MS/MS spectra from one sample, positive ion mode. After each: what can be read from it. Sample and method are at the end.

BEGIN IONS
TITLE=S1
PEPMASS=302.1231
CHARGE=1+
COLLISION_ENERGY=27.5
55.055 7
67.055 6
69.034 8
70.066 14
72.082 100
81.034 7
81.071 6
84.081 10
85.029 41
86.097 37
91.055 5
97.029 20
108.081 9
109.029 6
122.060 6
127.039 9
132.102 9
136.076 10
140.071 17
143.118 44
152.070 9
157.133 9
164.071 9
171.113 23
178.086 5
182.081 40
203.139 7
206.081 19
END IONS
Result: Ion C13H20NO7+, likely [M+H]+ of C13H19NO7; structure open. (p = 0.91).
Candidates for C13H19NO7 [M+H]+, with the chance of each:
CCC1=C(C)C(=O)N(C2OC(CO)C(O)C(O)C2O)C1=O, p=0.26
something else, p=0.74
Assigned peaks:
55.055 C4H7+
67.055 C5H7+
69.034 C4H5O+
70.066 C4H8N+
72.082 C4H10N+
81.034 C5H5O+
81.071 C6H9+
84.081 C5H10N+
85.029 C4H5O2+
86.097 C5H12N+
91.055 C7H7+
97.029 C5H5O2+
108.081 C7H10N+ (loss of C6H10O7)
109.029 C6H5O2+ (loss of C7H15NO5)
122.060 C7H8NO+ (loss of C6H12O6)
127.039 C6H7O3+ (loss of C7H13NO4)
132.102 C6H14NO2+ (loss of C7H6O5)
136.076 C8H10NO+ (loss of C5H10O6)
140.071 C7H10NO2+ (loss of C6H10O5)
152.070 C8H10NO2+ (loss of C5H10O5)
164.071 C9H10NO2+ (loss of C4H10O5)
178.086 C10H12NO2+ (loss of C3H8O5)
182.081 C9H12NO3+ (loss of C4H8O4)
206.081 C11H12NO3+ (loss of C2H8O4)

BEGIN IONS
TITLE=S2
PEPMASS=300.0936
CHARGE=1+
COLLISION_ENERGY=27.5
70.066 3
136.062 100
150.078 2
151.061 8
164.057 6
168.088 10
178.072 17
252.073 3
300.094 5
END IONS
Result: Ion C10H14N5O6+, likely [M+H]+ of C10H13N5O6; structure open. (p = 0.75).
Assigned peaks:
136.062 C5H6N5+ (loss of C5H8O6)
151.061 C6H7N4O+ (loss of C4H7NO5)
164.057 C6H6N5O+ (loss of C4H8O5)
168.088 C6H10N5O+ (loss of C4H4O5)
178.072 C7H8N5O+ (loss of C3H6O5)
300.094 precursor

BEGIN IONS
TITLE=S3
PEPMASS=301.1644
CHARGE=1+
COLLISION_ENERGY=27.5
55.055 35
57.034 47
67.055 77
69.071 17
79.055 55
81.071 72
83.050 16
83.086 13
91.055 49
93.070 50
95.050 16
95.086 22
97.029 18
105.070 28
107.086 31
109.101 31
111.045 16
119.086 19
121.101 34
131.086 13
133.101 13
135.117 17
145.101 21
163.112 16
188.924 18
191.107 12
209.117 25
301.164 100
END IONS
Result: Composition C15H25O6+; not identified further. (p = 0.96).
Assigned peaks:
55.055 C4H7+
57.034 C3H5O+
67.055 C5H7+
69.071 C5H9+
79.055 C6H7+
81.071 C6H9+
83.050 C5H7O+
83.086 C6H11+
91.055 C7H7+
93.070 C7H9+
95.050 C6H7O+
95.086 C7H11+
97.029 C5H5O2+
105.070 C8H9+ (loss of C7H16O6)
107.086 C8H11+ (loss of C7H14O6)
109.101 C8H13+ (loss of C7H12O6)
111.045 C6H7O2+ (loss of C9H18O4)
119.086 C9H11+ (loss of C6H14O6)
121.101 C9H13+ (loss of C6H12O6)
131.086 C10H11+ (loss of C5H14O6)
133.101 C10H13+ (loss of C5H12O6)
135.117 C10H15+ (loss of C5H10O6)
145.101 C11H13+ (loss of C4H12O6)
163.112 C11H15O+ (loss of C4H10O5)
191.107 C12H15O2+ (loss of C3H10O4)
209.117 C12H17O3+ (loss of C3H8O3)
301.164 precursor

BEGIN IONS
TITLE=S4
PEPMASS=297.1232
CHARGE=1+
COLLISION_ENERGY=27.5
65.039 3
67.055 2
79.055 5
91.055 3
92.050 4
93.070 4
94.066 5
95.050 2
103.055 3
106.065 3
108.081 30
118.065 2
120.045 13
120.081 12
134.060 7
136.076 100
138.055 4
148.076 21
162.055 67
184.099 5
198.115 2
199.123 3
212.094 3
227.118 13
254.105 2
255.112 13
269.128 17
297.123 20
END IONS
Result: Ion C17H17N2O3+, likely [M+H]+ of C17H16N2O3; structure open. (p = 0.90).
Assigned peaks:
79.055 C6H7+
94.066 C6H8N+
108.081 C7H10N+ (loss of C10H7NO3)
120.045 C7H6NO+ (loss of C10H11NO2)
120.081 C8H10N+ (loss of C9H7NO3)
134.060 C8H8NO+ (loss of C9H9NO2)
136.076 C8H10NO+ (loss of C9H7NO2)
138.055 C7H8NO2+ (loss of C10H9NO)
148.076 C9H10NO+ (loss of C8H7NO2)
162.055 C9H8NO2+ (loss of C8H9NO)
227.118 C14H15N2O+ (loss of C3H2O2)
255.112 C15H15N2O2+ (loss of C2H2O)
269.128 C16H17N2O2+ (loss of CO)
297.123 precursor

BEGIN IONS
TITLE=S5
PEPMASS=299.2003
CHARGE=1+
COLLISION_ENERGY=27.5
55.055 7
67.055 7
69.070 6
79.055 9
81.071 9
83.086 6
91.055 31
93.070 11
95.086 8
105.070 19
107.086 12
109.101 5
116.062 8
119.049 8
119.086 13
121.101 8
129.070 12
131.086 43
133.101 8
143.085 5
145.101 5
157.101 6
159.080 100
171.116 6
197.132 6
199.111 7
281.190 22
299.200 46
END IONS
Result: Composition C20H27O2+; not identified further. (p = 1.00).
Assigned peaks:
55.055 C4H7+
67.055 C5H7+
69.070 C5H9+
79.055 C6H7+
81.071 C6H9+
83.086 C6H11+
91.055 C7H7+
93.070 C7H9+
95.086 C7H11+
105.070 C8H9+ (loss of C12H18O2)
107.086 C8H11+ (loss of C12H16O2)
109.101 C8H13+ (loss of C12H14O2)
119.049 C8H7O+ (loss of C12H20O)
119.086 C9H11+ (loss of C11H16O2)
121.101 C9H13+ (loss of C11H14O2)
129.070 C10H9+ (loss of C10H18O2)
131.086 C10H11+ (loss of C10H16O2)
133.101 C10H13+ (loss of C10H14O2)
143.085 C11H11+ (loss of C9H16O2)
145.101 C11H13+ (loss of C9H14O2)
157.101 C12H13+ (loss of C8H14O2)
159.080 C11H11O+ (loss of C9H16O)
171.116 C13H15+ (loss of C7H12O2)
197.132 C15H17+ (loss of C5H10O2)
199.111 C14H15O+ (loss of C6H12O)
281.190 C20H25O+ (loss of H2O)
299.200 precursor

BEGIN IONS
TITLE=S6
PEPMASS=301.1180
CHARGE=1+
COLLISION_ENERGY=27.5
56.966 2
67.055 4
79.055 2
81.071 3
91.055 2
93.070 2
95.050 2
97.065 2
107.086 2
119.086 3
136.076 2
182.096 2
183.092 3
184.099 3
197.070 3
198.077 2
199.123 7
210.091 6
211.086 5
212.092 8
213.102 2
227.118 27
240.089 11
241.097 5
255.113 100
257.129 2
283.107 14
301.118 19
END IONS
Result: Ion C16H17N2O4+, likely [M+H]+ of C16H16N2O4; structure open. (p = 0.89).
Assigned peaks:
199.123 C13H15N2+ (loss of C3H2O4)
210.091 C14H12NO+ (loss of C2H5NO3)
211.086 C13H11N2O+ (loss of C3H6O3)
212.092 C10H14NO4+ (loss of C6H3N)
227.118 C14H15N2O+ (loss of C2H2O3)
240.089 C14H12N2O2+•
241.097 C14H13N2O2+ (loss of C2H4O2)
255.113 C15H15N2O2+ (loss of CH2O2)
283.107 C16H15N2O3+ (loss of H2O)
301.118 precursor

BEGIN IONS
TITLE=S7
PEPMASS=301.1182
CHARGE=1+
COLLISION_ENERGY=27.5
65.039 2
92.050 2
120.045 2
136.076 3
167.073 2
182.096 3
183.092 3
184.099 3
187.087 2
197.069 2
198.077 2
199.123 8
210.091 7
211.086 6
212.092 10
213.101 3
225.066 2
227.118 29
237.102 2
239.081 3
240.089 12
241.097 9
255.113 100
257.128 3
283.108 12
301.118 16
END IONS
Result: Ion C16H17N2O4+, likely [M+H]+ of C16H16N2O4; structure open. (p = 0.90).
Assigned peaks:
199.123 C13H15N2+ (loss of C3H2O4)
210.091 C14H12NO+ (loss of C2H5NO3)
211.086 C13H11N2O+ (loss of C3H6O3)
212.092 C10H14NO4+ (loss of C6H3N)
227.118 C14H15N2O+ (loss of C2H2O3)
240.089 C14H12N2O2+•
241.097 C14H13N2O2+ (loss of C2H4O2)
255.113 C15H15N2O2+ (loss of CH2O2)
283.108 C16H15N2O3+ (loss of H2O)
301.118 precursor

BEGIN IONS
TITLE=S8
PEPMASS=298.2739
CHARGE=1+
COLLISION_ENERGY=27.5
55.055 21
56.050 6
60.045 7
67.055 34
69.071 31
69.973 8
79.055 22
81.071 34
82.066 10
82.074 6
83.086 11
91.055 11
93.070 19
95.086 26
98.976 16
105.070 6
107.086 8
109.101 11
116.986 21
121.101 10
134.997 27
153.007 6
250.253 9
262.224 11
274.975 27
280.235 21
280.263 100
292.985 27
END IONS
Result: Composition C18H36NO2+; not identified further. (p = 0.97).
Assigned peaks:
55.055 C4H7+
56.050 C3H6N+
60.045 C2H6NO+
67.055 C5H7+
69.071 C5H9+
79.055 C6H7+
81.071 C6H9+
82.066 C5H8N+
83.086 C6H11+
91.055 C7H7+
93.070 C7H9+
95.086 C7H11+
105.070 C8H9+ (loss of C10H27NO2)
107.086 C8H11+ (loss of C10H25NO2)
109.101 C8H13+ (loss of C10H23NO2)
121.101 C9H13+ (loss of C9H23NO2)
250.253 C17H32N+ (loss of CH4O2)
280.263 C18H34NO+ (loss of H2O)

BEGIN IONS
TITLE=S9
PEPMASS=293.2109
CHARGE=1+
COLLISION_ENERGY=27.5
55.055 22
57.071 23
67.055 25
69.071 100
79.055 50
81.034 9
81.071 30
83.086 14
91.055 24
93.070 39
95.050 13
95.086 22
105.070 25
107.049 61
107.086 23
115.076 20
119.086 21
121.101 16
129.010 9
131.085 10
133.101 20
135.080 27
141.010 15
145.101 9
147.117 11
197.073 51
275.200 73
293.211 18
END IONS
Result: Composition C18H29O3+; not identified further. (p = 1.00).
Candidates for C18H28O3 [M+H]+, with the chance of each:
16-(oxiren-2-yl)hexadeca-13,15-dienoic acid, O=C(O)CCCCCCCCCCCC=CC=CC1=CO1, p=0.07
FA 18:4+1O, CCC=CCC1C(=O)C=CC1CCCCCCCC(=O)O, p=0.03
something else, p=0.90
Assigned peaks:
55.055 C4H7+
57.071 C4H9+
67.055 C5H7+
69.071 C5H9+
79.055 C6H7+
81.034 C5H5O+
81.071 C6H9+
83.086 C6H11+
91.055 C7H7+
93.070 C7H9+
95.050 C6H7O+ (loss of C12H22O2)
95.086 C7H11+ (loss of C11H18O3)
105.070 C8H9+ (loss of C10H20O3)
107.049 C7H7O+ (loss of C11H22O2)
107.086 C8H11+ (loss of C10H18O3)
115.076 C6H11O2+ (loss of C12H18O)
119.086 C9H11+ (loss of C9H18O3)
121.101 C9H13+ (loss of C9H16O3)
131.085 C10H11+ (loss of C8H18O3)
133.101 C10H13+ (loss of C8H16O3)
135.080 C9H11O+ (loss of C9H18O2)
145.101 C11H13+ (loss of C7H16O3)
147.117 C11H15+ (loss of C7H14O3)
275.200 C18H27O2+ (loss of H2O)
293.211 precursor

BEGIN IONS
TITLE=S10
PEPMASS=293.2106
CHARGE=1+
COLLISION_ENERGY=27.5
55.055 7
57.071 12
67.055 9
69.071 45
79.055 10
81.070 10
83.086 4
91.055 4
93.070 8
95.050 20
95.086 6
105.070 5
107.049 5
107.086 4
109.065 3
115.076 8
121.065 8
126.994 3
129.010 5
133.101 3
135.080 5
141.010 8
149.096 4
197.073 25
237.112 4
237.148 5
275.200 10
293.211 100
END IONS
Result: Composition C18H29O3+; not identified further. (p = 1.00).
Assigned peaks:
55.055 C4H7+
57.071 C4H9+
67.055 C5H7+
69.071 C5H9+
79.055 C6H7+
81.070 C6H9+
83.086 C6H11+
91.055 C7H7+
93.070 C7H9+
95.050 C6H7O+ (loss of C12H22O2)
95.086 C7H11+ (loss of C11H18O3)
105.070 C8H9+ (loss of C10H20O3)
107.049 C7H7O+ (loss of C11H22O2)
107.086 C8H11+ (loss of C10H18O3)
109.065 C7H9O+ (loss of C11H20O2)
115.076 C6H11O2+ (loss of C12H18O)
121.065 C8H9O+ (loss of C10H20O2)
133.101 C10H13+ (loss of C8H16O3)
135.080 C9H11O+ (loss of C9H18O2)
149.096 C10H13O+ (loss of C8H16O2)
275.200 C18H27O2+ (loss of H2O)
293.211 precursor

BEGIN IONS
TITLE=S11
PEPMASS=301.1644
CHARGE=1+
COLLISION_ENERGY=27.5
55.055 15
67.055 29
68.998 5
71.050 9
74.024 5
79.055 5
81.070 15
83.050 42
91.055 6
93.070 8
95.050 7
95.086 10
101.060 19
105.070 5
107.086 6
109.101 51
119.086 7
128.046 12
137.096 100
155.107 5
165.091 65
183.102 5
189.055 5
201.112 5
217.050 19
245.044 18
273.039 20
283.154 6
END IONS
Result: Composition C15H25O6+; not identified further. (p = 0.95).
Assigned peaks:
55.055 C4H7+
67.055 C5H7+
68.998 C3HO2+
71.050 C4H7O+
79.055 C6H7+
81.070 C6H9+
83.050 C5H7O+
91.055 C7H7+
93.070 C7H9+
95.050 C6H7O+
95.086 C7H11+
101.060 C5H9O2+
105.070 C8H9+ (loss of C7H16O6)
107.086 C8H11+ (loss of C7H14O6)
109.101 C8H13+ (loss of C7H12O6)
119.086 C9H11+ (loss of C6H14O6)
137.096 C9H13O+ (loss of C6H12O5)
155.107 C9H15O2+ (loss of C6H10O4)
165.091 C10H13O2+ (loss of C5H12O4)
183.102 C10H15O3+ (loss of C5H10O3)
201.112 C10H17O4+ (loss of C5H8O2)
283.154 C15H23O5+ (loss of H2O)

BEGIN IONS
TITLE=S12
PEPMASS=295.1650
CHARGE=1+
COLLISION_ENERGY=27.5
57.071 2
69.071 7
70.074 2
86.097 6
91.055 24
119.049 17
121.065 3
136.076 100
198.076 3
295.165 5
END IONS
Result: [M+H]+ of C15H22N2O4: H-Tyr-Leu-OH, CC(C)CC(NC(=O)C(N)Cc1ccc(O)cc1)C(=O)O, or an isomer much like it. Class: Carboxylic acids and derivatives. (p = 0.94).
Candidates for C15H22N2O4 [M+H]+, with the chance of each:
H-Tyr-Leu-OH, CC(C)CC(NC(=O)C(N)Cc1ccc(O)cc1)C(=O)O, p=0.40
H-Tyr-Ile-OH, CCC(C)C(NC(=O)C(N)Cc1ccc(O)cc1)C(=O)O, p=0.09
something else, p=0.51
Assigned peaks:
69.071 C5H9+
86.097 C5H12N+
91.055 C7H7+
119.049 C8H7O+ (loss of C7H16N2O3)
136.076 C8H10NO+ (loss of C7H13NO3)
295.165 precursor

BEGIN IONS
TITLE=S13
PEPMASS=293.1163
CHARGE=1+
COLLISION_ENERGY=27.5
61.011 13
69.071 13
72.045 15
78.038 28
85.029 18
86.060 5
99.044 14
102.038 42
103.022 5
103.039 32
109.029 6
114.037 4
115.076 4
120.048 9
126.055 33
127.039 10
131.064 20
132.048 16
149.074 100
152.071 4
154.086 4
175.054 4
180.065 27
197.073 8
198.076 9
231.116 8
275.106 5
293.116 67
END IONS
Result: Composition C11H21N2O5S+; not identified further. (p = 0.91).
Assigned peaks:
61.011 C2H5S+
69.071 C5H9+
72.045 C3H6NO+
78.038 C2H8NS+
85.029 C4H5O2+
86.060 C4H8NO+
99.044 C5H7O2+ (loss of C6H14N2O3S)
102.038 C4H8NS+ (loss of C7H13NO5)
103.022 C4H7OS+ (loss of C7H14N2O4)
103.039 C4H7O3+ (loss of C7H14N2O2S)
109.029 C6H5O2+ (loss of C5H16N2O3S)
120.048 C4H10NOS+ (loss of C7H11NO4)
126.055 C6H8NO2+ (loss of C5H13NO3S)
127.039 C6H7O3+ (loss of C5H14N2O2S)
131.064 C5H11N2S+ (loss of C6H10O5)
132.048 C5H10NOS+ (loss of C6H11NO4)
149.074 C5H13N2OS+ (loss of C6H8O4)
152.071 C8H10NO2+ (loss of C3H11NO3S)
154.086 C8H12NO2+ (loss of C3H9NO3S)
175.054 C6H11N2O2S+ (loss of C5H10O3)
180.065 C9H10NO3+ (loss of C2H11NO2S)
198.076 C9H12NO4+ (loss of C2H9NOS)
231.116 C10H19N2O2S+ (loss of CH2O3)
275.106 C11H19N2O4S+ (loss of H2O)
293.116 precursor

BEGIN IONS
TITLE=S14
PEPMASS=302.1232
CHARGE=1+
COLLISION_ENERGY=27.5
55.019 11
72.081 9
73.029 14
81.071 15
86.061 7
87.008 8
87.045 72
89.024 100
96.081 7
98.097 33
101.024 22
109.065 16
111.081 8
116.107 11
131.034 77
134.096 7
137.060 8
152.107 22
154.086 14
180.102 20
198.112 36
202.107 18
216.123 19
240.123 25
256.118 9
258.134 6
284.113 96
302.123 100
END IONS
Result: Ion C13H20NO7+, likely [M+H]+ of C13H19NO7; structure open. (p = 0.84).
Assigned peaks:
55.019 C3H3O+
72.081 C4H10N+
73.029 C3H5O2+
81.071 C6H9+
86.061 C4H8NO+
87.008 C3H3O3+
87.045 C4H7O2+
89.024 C3H5O3+
96.081 C6H10N+
98.097 C6H12N+
101.024 C4H5O3+
109.065 C7H9O+ (loss of C6H11NO6)
111.081 C7H11O+ (loss of C6H9NO6)
116.107 C6H14NO+ (loss of C7H6O6)
131.034 C5H7O4+ (loss of C8H13NO3)
134.096 C9H12N+ (loss of C4H8O7)
137.060 C8H9O2+ (loss of C5H11NO5)
152.107 C9H14NO+ (loss of C4H6O6)
154.086 C8H12NO2+ (loss of C5H8O5)
180.102 C10H14NO2+ (loss of C3H6O5)
198.112 C10H16NO3+ (loss of C3H4O4)
202.107 C9H16NO4+ (loss of C4H4O3)
216.123 C10H18NO4+ (loss of C3H2O3)
240.123 C12H18NO4+ (loss of CH2O3)
256.118 C12H18NO5+ (loss of CH2O2)
258.134 C12H20NO5+ (loss of CO2)
284.113 C13H18NO6+ (loss of H2O)
302.123 precursor

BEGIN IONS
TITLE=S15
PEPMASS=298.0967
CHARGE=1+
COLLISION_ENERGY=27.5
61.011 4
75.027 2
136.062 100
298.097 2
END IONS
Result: Neutral formula C11H15N5O3S ([M+H]+); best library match 5'-methylthioadenosine, SMILES n1cnc2c(ncn2C2OC(CSC)C(O)C2O)c1N. Belongs to Nucleosides, nucleotides, and analogues / 5-deoxyribonucleosides.
Assigned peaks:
61.011 C2H5S+
75.027 C3H7S+
136.062 C5H6N5+ protonated adenine
298.097 precursor

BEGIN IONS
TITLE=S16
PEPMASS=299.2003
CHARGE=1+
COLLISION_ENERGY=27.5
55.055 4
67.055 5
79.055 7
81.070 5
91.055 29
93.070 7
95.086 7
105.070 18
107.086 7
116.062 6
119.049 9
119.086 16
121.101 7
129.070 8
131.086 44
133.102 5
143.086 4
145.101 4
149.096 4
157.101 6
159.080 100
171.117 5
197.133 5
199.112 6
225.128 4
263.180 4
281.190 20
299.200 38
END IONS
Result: Composition C20H27O2+; not identified further. (p = 1.00).
Assigned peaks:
55.055 C4H7+
67.055 C5H7+
79.055 C6H7+
81.070 C6H9+
91.055 C7H7+
93.070 C7H9+
95.086 C7H11+
105.070 C8H9+ (loss of C12H18O2)
107.086 C8H11+ (loss of C12H16O2)
119.049 C8H7O+ (loss of C12H20O)
119.086 C9H11+ (loss of C11H16O2)
121.101 C9H13+ (loss of C11H14O2)
129.070 C10H9+ (loss of C10H18O2)
131.086 C10H11+ (loss of C10H16O2)
133.102 C10H13+ (loss of C10H14O2)
143.086 C11H11+ (loss of C9H16O2)
145.101 C11H13+ (loss of C9H14O2)
149.096 C10H13O+ (loss of C10H14O)
157.101 C12H13+ (loss of C8H14O2)
159.080 C11H11O+ (loss of C9H16O)
171.117 C13H15+ (loss of C7H12O2)
197.133 C15H17+ (loss of C5H10O2)
199.112 C14H15O+ (loss of C6H12O)
225.128 C16H17O+ (loss of C4H10O)
263.180 C20H23+ (loss of 2 H2O)
281.190 C20H25O+ (loss of H2O)
299.200 precursor

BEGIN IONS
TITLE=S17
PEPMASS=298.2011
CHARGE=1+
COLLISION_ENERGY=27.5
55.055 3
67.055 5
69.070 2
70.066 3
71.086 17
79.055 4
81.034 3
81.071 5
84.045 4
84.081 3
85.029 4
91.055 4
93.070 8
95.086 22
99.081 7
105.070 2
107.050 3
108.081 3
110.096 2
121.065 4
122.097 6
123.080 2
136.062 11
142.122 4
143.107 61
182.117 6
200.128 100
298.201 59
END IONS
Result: Composition C16H28NO4+; not identified further. (p = 0.96).
Assigned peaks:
67.055 C5H7+
71.086 C5H11+
79.055 C6H7+
81.071 C6H9+
85.029 C4H5O2+
93.070 C7H9+
95.086 C7H11+
99.081 C6H11O+ (loss of C10H17NO3)
121.065 C8H9O+ (loss of C8H19NO3)
122.097 C8H12N+ (loss of C8H16O4)
143.107 C8H15O2+ (loss of C8H13NO2)
182.117 C10H16NO2+ (loss of C6H12O2)
200.128 C10H18NO3+ (loss of C6H10O)
298.201 precursor

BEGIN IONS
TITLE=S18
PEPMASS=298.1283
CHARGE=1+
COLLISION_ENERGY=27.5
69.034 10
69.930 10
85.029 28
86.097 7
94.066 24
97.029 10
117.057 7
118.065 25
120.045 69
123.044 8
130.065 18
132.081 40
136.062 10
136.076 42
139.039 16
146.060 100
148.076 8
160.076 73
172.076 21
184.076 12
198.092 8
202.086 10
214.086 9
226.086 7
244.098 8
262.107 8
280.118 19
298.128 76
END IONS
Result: Ion C14H20NO6+, likely [M+H]+ of C14H19NO6; structure open. (p = 0.83).
Candidates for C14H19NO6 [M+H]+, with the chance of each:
Nc1ccccc1C(=O)CC1OC(CO)C(O)C(O)C1O (in silico), p=0.13
N-(4-acetylphenyl)-beta-d-galactopyranosylamine, CC(=O)c1ccc(NC2OC(CO)C(O)C(O)C2O)cc1, p=0.04
something else, p=0.83
Assigned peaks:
69.034 C4H5O+
85.029 C4H5O2+
86.097 C5H12N+
94.066 C6H8N+
97.029 C5H5O2+
118.065 C8H8N+ (loss of C6H12O6)
120.045 C7H6NO+ (loss of C7H14O5)
123.044 C7H7O2+ (loss of C7H13NO4)
130.065 C9H8N+ (loss of C5H12O6)
132.081 C9H10N+ (loss of C5H10O6)
136.076 C8H10NO+ (loss of C6H10O5)
139.039 C7H7O3+ (loss of C7H13NO3)
146.060 C9H8NO+ (loss of C5H12O5)
148.076 C9H10NO+ (loss of C5H10O5)
160.076 C10H10NO+ (loss of C4H10O5)
172.076 C11H10NO+ (loss of C3H10O5)
184.076 C12H10NO+ (loss of C2H10O5)
198.092 C13H12NO+ (loss of CH8O5)
202.086 C12H12NO2+ (loss of C2H8O4)
214.086 C13H12NO2+ (loss of CH8O4)
226.086 C14H12NO2+ (loss of H8O4)
244.098 C14H14NO3+ (loss of 3 H2O)
262.107 C14H16NO4+ (loss of 2 H2O)
280.118 C14H18NO5+ (loss of H2O)
298.128 precursor

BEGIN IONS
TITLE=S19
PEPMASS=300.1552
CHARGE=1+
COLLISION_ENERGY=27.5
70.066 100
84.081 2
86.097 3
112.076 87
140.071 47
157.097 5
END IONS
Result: Ion C13H22N3O5+, likely [M+H]+ of C13H21N3O5; structure open. Class: Carboxylic acids and derivatives. (p = 0.97).
Candidates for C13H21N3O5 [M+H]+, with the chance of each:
COC(=O)C(CCC(N)=O)NC(=O)C1CCCN1C(C)=O (in silico), p=0.20
something else, p=0.80
Assigned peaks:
70.066 C4H8N+
112.076 C6H10NO+ (loss of C7H12N2O4)
140.071 C7H10NO2+ (loss of C6H12N2O3)
157.097 C7H13N2O2+ (loss of C6H9NO3)

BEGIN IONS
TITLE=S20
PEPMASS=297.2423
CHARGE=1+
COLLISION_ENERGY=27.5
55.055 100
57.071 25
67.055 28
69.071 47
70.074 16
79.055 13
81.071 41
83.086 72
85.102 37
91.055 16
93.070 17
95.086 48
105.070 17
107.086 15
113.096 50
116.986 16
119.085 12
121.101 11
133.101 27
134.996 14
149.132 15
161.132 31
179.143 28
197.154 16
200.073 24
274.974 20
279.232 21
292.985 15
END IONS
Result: Composition C18H33O3+; not identified further. (p = 1.00).
Assigned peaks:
55.055 C4H7+
57.071 C4H9+
67.055 C5H7+
69.071 C5H9+
79.055 C6H7+
81.071 C6H9+
83.086 C6H11+
85.102 C6H13+
91.055 C7H7+
93.070 C7H9+
95.086 C7H11+
105.070 C8H9+ (loss of C10H24O3)
107.086 C8H11+ (loss of C10H22O3)
113.096 C7H13O+ (loss of C11H20O2)
119.085 C9H11+ (loss of C9H22O3)
121.101 C9H13+ (loss of C9H20O3)
133.101 C10H13+ (loss of C8H20O3)
149.132 C11H17+ (loss of C7H16O3)
161.132 C12H17+ (loss of C6H16O3)
179.143 C12H19O+ (loss of C6H14O2)
197.154 C12H21O2+ (loss of C6H12O)
279.232 C18H31O2+ (loss of H2O)

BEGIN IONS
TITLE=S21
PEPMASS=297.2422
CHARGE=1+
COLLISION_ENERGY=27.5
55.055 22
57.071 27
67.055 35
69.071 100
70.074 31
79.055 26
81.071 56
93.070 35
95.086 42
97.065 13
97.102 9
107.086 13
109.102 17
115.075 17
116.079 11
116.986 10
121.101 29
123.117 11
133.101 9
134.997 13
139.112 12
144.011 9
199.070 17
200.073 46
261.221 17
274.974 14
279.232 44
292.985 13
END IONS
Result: Composition C18H33O3+; not identified further. (p = 1.00).
Assigned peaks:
55.055 C4H7+
57.071 C4H9+
67.055 C5H7+
69.071 C5H9+
79.055 C6H7+
81.071 C6H9+
93.070 C7H9+
95.086 C7H11+
97.065 C6H9O+
97.102 C7H13+
107.086 C8H11+ (loss of C10H22O3)
109.102 C8H13+ (loss of C10H20O3)
115.075 C6H11O2+ (loss of C12H22O)
121.101 C9H13+ (loss of C9H20O3)
123.117 C9H15+ (loss of C9H18O3)
133.101 C10H13+ (loss of C8H20O3)
139.112 C9H15O+ (loss of C9H18O2)
261.221 C18H29O+ (loss of 2 H2O)
279.232 C18H31O2+ (loss of H2O)

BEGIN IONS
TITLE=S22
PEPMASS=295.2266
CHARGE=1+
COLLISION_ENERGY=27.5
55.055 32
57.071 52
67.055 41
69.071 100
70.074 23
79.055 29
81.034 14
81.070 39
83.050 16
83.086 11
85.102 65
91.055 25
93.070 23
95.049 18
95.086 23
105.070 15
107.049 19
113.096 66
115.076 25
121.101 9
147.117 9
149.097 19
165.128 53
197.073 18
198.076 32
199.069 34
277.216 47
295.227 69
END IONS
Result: Composition C18H31O3+; not identified further. (p = 1.00).
Candidates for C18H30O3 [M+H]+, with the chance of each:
8-(5-hexylfuran-2-yl)octanoic acid, CCCCCCc1ccc(CCCCCCCC(=O)O)o1, p=0.23
something else, p=0.77
Assigned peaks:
55.055 C4H7+
57.071 C4H9+
67.055 C5H7+
69.071 C5H9+
79.055 C6H7+
81.034 C5H5O+
81.070 C6H9+
83.050 C5H7O+
83.086 C6H11+
85.102 C6H13+
91.055 C7H7+
93.070 C7H9+
95.049 C6H7O+
95.086 C7H11+
105.070 C8H9+ (loss of C10H22O3)
107.049 C7H7O+ (loss of C11H24O2)
113.096 C7H13O+ (loss of C11H18O2)
115.076 C6H11O2+ (loss of C12H20O)
121.101 C9H13+ (loss of C9H18O3)
147.117 C11H15+ (loss of C7H16O3)
149.097 C10H13O+ (loss of C8H18O2)
165.128 C11H17O+ (loss of C7H14O2)
277.216 C18H29O2+ (loss of H2O)
295.227 precursor

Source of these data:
Source given for the study: Vachellia farnesiana
Instrument: Q Exactive
Data set: Reference metabolome of Vachellia farnesiana, several tissues, redundant spectra removed
